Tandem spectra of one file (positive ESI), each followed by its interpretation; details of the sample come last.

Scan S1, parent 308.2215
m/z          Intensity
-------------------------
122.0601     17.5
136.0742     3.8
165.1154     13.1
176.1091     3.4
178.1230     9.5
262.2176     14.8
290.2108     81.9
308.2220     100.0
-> C18H30NO3+; most likely C18H29NO3 as [M+H]+. No structure assigned. Class: Pyridines and derivatives. Estimated probability 0.94. Elutes at 1032 s.
Fragment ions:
  308.2220 = C18H30NO3+ (precursor)
  290.2108 = C18H28NO2+ (loss of H2O)
  262.2176 = C17H28NO+ (loss of CH2O2)
  178.1230 = C11H16NO+
  165.1154 = C10H15NO+•
  122.0601 = C7H8NO+
Possible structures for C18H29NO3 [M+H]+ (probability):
  1-hydroxy-12-(5-hydroxy-6-methylpyridin-2-yl)dodecan-6-one, Cc1nc(CCCCCCC(=O)CCCCCO)ccc1O (7%)
  CCCCCc1nc(CCCCCCCC(=O)O)ccc1O (in silico) (6%)
  something else (87%)

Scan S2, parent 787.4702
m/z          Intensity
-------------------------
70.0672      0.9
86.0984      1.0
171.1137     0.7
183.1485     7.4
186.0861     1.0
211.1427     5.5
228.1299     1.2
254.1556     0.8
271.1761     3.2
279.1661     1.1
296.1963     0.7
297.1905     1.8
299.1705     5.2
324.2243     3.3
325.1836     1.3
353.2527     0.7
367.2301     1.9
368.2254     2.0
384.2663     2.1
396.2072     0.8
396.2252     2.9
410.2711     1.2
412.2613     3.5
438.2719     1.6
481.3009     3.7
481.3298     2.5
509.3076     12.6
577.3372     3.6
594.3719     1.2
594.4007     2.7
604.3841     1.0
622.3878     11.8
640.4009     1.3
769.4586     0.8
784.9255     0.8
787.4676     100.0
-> C39H63N8O9+; most likely C39H62N8O9 as [M+H]+. No structure assigned. Estimated probability 0.94. Elutes at 1042 s.
Fragment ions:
  787.4676 = C39H63N8O9+ (precursor)
  769.4586 = C39H61N8O8+ (loss of H2O)
  412.2613 = C24H34N3O3+
  384.2663 = C23H34N3O2+
  325.1836 = C10H25N6O6+
  324.2243 = C12H30N5O5+
  279.1661 = C10H23N4O5+
  271.1761 = C12H23N4O3+
  254.1556 = C17H20NO+
  228.1299 = C5H18N5O5+
  171.1137 = C8H15N2O2+

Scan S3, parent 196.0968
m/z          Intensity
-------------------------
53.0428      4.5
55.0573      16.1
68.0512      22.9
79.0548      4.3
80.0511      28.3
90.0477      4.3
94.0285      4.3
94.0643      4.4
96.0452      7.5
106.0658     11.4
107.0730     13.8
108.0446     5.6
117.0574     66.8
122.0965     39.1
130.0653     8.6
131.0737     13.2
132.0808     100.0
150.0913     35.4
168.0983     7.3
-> C10H14NO3+; most likely C10H13NO3 as [M+H]+. No structure assigned. Estimated probability 0.98. Elutes at 979 s.
Fragment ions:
  150.0913 = C9H12NO+ (loss of CH2O2)
  132.0808 = C9H10N+ (loss of CH2O2 + H2O)
  131.0737 = C9H9N+•
  130.0653 = C9H8N+ (loss of CH6O3)
  122.0965 = C8H12N+ (loss of C2H2O3)
  117.0574 = C8H7N+•
  108.0446 = C6H6NO+ (loss of C4H8O2)
  107.0730 = C7H9N+•
  106.0658 = C7H8N+ (loss of C3H6O3)
  96.0452 = C5H6NO+
  94.0643 = C6H8N+
  94.0285 = C5H4NO+
  79.0548 = C6H7+

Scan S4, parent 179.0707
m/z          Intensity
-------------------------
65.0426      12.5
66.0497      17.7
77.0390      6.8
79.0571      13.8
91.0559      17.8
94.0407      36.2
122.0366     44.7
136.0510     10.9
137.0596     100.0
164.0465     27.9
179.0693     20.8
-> C10H11O3+; most likely C10H10O3 as [M+H]+. No structure assigned. Estimated probability 0.98. Elutes at 1109 s.
Fragment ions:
  179.0693 = C10H11O3+ (precursor)
  164.0465 = C9H8O3+•
  137.0596 = C8H9O2+ (loss of C2H2O)
  122.0366 = C7H6O2+•
  94.0407 = C6H6O+•
  77.0390 = C6H5+

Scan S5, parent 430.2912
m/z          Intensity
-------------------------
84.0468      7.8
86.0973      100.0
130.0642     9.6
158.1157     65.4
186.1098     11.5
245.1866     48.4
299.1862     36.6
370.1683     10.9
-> C21H40N3O6+; most likely C21H39N3O6 as [M+H]+. No structure assigned. Estimated probability 0.94. Elutes at 1099 s.
Fragment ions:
  299.1862 = C16H27O5+
  245.1866 = C12H25N2O3+
  86.0973 = C5H12N+

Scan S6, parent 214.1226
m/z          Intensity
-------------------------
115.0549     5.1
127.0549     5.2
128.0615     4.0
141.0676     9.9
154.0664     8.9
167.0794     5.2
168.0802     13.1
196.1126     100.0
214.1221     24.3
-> C14H16NO+; most likely C14H15NO as [M+H]+. No structure assigned. Class: Pyridines and derivatives. Estimated probability 0.96. Elutes at 1016 s.
Fragment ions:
  214.1221 = C14H16NO+ (precursor)
  196.1126 = C14H14N+ (loss of H2O)
  168.0802 = C12H10N+ (loss of C2H6O)
  154.0664 = C11H8N+ (loss of C3H8O)
  127.0549 = C10H7+ (loss of C4H9NO)
  115.0549 = C9H7+ (loss of C5H9NO)

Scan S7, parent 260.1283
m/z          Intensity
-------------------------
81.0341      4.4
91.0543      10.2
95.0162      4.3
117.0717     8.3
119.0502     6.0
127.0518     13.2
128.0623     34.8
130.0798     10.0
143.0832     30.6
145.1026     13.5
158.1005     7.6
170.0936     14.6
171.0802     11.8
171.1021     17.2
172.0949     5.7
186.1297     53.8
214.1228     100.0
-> C15H18NO3+; most likely C15H17NO3 as [M+H]+. No structure assigned. Estimated probability 0.95. Elutes at 1118 s.
Fragment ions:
  214.1228 = C14H16NO+ (loss of CH2O2)
  171.1021 = C9H15O3+ (loss of C6H3N)
  171.0802 = C12H11O+ (loss of C3H7NO2)
  145.1026 = C11H13+
  128.0623 = C10H8+•
  119.0502 = C8H7O+
  91.0543 = C7H7+
  81.0341 = C5H5O+

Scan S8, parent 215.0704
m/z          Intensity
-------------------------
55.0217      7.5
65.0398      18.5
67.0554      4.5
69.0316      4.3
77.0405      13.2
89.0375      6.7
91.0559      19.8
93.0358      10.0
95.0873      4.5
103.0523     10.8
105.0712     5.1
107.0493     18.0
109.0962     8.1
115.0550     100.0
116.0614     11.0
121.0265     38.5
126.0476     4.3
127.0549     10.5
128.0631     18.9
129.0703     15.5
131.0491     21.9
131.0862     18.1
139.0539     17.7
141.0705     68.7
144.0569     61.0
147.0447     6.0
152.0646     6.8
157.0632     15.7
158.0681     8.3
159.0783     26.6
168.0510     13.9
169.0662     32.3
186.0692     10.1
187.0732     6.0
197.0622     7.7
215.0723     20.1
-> Ion formula C13H11O3+; adduct and structure open. Estimated probability 1.00. Elutes at 1057 s.
Fragment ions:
  215.0723 = C13H11O3+ (precursor)
  186.0692 = C12H10O2+•
  169.0662 = C12H9O+ (loss of CH2O2)
  147.0447 = C9H7O2+ (loss of C4H4O)
  144.0569 = C10H8O+•
  141.0705 = C11H9+ (loss of C2H2O3)
  139.0539 = C11H7+ (loss of C2H4O3)
  131.0862 = C10H11+ (loss of C3O3)
  131.0491 = C9H7O+ (loss of C4H4O2)
  129.0703 = C10H9+ (loss of C3H2O3)
  128.0631 = C10H8+•
  127.0549 = C10H7+ (loss of C3H4O3)
  116.0614 = C9H8+•
  115.0550 = C9H7+
  107.0493 = C7H7O+
  67.0554 = C5H7+
  65.0398 = C5H5+

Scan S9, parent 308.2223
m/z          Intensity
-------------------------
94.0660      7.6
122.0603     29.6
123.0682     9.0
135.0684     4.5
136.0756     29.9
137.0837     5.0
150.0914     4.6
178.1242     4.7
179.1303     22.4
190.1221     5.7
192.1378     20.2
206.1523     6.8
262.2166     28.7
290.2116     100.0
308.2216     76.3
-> C18H30NO3+; most likely C18H29NO3 as [M+H]+. No structure assigned. Class: Pyridines and derivatives. Estimated probability 1.00. Elutes at 1050 s.
Fragment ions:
  308.2216 = C18H30NO3+ (precursor)
  290.2116 = C18H28NO2+ (loss of H2O)
  262.2166 = C17H28NO+ (loss of CH2O2)
  192.1378 = C12H18NO+
  190.1221 = C12H16NO+
  179.1303 = C11H17NO+•
  178.1242 = C11H16NO+
  150.0914 = C9H12NO+
  136.0756 = C8H10NO+
  122.0603 = C7H8NO+
  94.0660 = C6H8N+

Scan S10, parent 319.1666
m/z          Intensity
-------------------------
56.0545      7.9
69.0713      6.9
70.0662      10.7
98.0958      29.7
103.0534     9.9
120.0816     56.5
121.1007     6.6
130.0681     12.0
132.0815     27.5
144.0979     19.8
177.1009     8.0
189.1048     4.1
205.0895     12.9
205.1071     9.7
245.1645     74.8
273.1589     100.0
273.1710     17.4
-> C17H23N2O4+; most likely C17H22N2O4 as [M+H]+. No structure assigned. Class: Carboxylic acids and derivatives. Estimated probability 0.95. Elutes at 1074 s.
Fragment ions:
  273.1589 = C16H21N2O2+ (loss of CH2O2)
  245.1645 = C15H21N2O+ (loss of C2H2O3)
  205.0895 = C15H11N+•
  132.0815 = C9H10N+
  121.1007 = C9H13+
  120.0816 = C8H10N+
  103.0534 = C8H7+
  98.0958 = C6H12N+
  70.0662 = C4H8N+

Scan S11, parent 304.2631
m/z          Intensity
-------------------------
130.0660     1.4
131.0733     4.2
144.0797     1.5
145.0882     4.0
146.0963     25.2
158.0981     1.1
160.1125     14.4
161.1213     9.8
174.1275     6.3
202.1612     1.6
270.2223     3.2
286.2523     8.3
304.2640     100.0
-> C20H34NO+; most likely C20H33NO as [M+H]+. No structure assigned. Estimated probability 0.88. Elutes at 1005 s.
Fragment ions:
  304.2640 = C20H34NO+ (precursor)
  286.2523 = C20H32N+ (loss of H2O)
  270.2223 = C19H28N+ (loss of CH6O)
  174.1275 = C12H16N+
  161.1213 = C11H15N+•
  160.1125 = C11H14N+
  146.0963 = C10H12N+
  145.0882 = C10H11N+•
  131.0733 = C9H9N+•
  130.0660 = C9H8N+

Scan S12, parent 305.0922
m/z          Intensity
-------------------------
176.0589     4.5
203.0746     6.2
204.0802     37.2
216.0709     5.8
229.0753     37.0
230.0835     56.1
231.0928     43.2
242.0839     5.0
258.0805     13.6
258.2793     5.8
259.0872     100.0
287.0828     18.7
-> C18H13N2O3+; most likely C18H12N2O3 as [M+H]+. No structure assigned. Estimated probability 0.96. Elutes at 1056 s.
Fragment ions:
  287.0828 = C18H11N2O2+ (loss of H2O)
  259.0872 = C17H11N2O+ (loss of CH2O2)
  258.0805 = C17H10N2O+•
  231.0928 = C16H11N2+ (loss of C2H2O3)
  230.0835 = C16H10N2+•
  229.0753 = C16H9N2+ (loss of C2H4O3)
  204.0802 = C15H10N+

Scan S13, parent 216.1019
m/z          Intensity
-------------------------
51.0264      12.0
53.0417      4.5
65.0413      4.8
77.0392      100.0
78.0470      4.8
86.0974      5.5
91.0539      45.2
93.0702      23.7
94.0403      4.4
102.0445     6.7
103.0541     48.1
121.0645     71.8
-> Ion formula C13H14NO2+; adduct and structure open. Estimated probability 1.00. Elutes at 1088 s.
Fragment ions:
  121.0645 = C8H9O+ (loss of C5H5NO)
  103.0541 = C8H7+
  93.0702 = C7H9+
  91.0539 = C7H7+
  77.0392 = C6H5+

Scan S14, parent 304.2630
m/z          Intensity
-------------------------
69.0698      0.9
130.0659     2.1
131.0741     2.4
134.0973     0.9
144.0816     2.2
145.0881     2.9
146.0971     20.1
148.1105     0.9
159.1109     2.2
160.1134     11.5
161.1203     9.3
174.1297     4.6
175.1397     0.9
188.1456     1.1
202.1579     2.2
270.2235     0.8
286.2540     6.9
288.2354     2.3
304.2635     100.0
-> C20H34NO+; most likely C20H33NO as [M+H]+. No structure assigned. Estimated probability 0.87. Elutes at 1009 s.
Fragment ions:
  304.2635 = C20H34NO+ (precursor)
  286.2540 = C20H32N+ (loss of H2O)
  270.2235 = C19H28N+ (loss of CH6O)
  161.1203 = C11H15N+•
  160.1134 = C11H14N+
  146.0971 = C10H12N+
  145.0881 = C10H11N+•
  144.0816 = C10H10N+
  134.0973 = C9H12N+
  131.0741 = C9H9N+•
  130.0659 = C9H8N+
  69.0698 = C5H9+

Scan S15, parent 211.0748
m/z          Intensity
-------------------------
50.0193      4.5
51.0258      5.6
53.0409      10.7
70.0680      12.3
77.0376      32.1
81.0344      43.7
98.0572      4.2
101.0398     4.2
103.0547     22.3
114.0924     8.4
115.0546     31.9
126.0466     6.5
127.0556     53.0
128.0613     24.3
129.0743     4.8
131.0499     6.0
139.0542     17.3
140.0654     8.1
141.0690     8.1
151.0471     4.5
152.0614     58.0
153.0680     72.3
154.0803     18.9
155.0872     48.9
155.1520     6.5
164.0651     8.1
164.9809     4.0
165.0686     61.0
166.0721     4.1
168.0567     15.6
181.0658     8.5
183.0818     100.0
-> Ion formula C14H11O2+; adduct and structure open. Estimated probability 1.00. Elutes at 1031 s.
Fragment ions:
  183.0818 = C13H11O+ (loss of CO)
  181.0658 = C13H9O+ (loss of CH2O)
  168.0567 = C12H8O+•
  152.0614 = C12H8+•
  139.0542 = C11H7+ (loss of C3H4O2)
  131.0499 = C9H7O+ (loss of C5H4O)
  127.0556 = C10H7+ (loss of C4H4O2)
  115.0546 = C9H7+ (loss of C5H4O2)
  103.0547 = C8H7+
  101.0398 = C8H5+
  81.0344 = C5H5O+

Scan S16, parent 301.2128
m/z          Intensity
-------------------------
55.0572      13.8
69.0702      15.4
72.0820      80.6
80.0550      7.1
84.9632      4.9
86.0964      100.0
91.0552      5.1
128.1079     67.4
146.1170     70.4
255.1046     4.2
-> C15H29N2O4+; most likely C15H28N2O4 as [M+H]+. No structure assigned. Class: Carboxylic acids and derivatives. Estimated probability 0.92. Elutes at 1089 s.
Fragment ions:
  146.1170 = C7H16NO2+
  128.1079 = C7H14NO+
  91.0552 = C7H7+
  86.0964 = C5H12N+
  72.0820 = C4H10N+
  69.0702 = C5H9+

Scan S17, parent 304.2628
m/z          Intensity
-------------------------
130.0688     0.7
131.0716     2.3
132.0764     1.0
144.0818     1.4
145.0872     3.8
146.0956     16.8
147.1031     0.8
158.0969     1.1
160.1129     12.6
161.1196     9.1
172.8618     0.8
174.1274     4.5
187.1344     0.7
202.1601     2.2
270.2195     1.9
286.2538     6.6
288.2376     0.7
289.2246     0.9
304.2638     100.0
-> C20H34NO+; most likely C20H33NO as [M+H]+. No structure assigned. Estimated probability 0.88. Elutes at 1003 s.
Fragment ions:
  304.2638 = C20H34NO+ (precursor)
  286.2538 = C20H32N+ (loss of H2O)
  202.1601 = C14H20N+
  174.1274 = C12H16N+
  161.1196 = C11H15N+•
  160.1129 = C11H14N+
  158.0969 = C11H12N+
  146.0956 = C10H12N+
  144.0818 = C10H10N+

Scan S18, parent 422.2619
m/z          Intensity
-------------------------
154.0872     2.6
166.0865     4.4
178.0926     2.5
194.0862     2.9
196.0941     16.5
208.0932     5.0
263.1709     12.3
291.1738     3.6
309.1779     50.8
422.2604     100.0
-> C20H37N3NaO5+; most likely C20H37N3O5 as [M+Na]+. No structure assigned. Estimated probability 0.95. Elutes at 1091 s.
Fragment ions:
  422.2604 = C20H37N3NaO5+ (precursor)
  309.1779 = C14H26N2NaO4+
  208.0932 = C6H14N3O5+
  166.0865 = C9H12NO2+
  154.0872 = C8H12NO2+

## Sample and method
Source given for the study: vinegar
Instrument: Agilent 5977B,  TripleTOF5600
Run details: material: commercial vinegar
Study: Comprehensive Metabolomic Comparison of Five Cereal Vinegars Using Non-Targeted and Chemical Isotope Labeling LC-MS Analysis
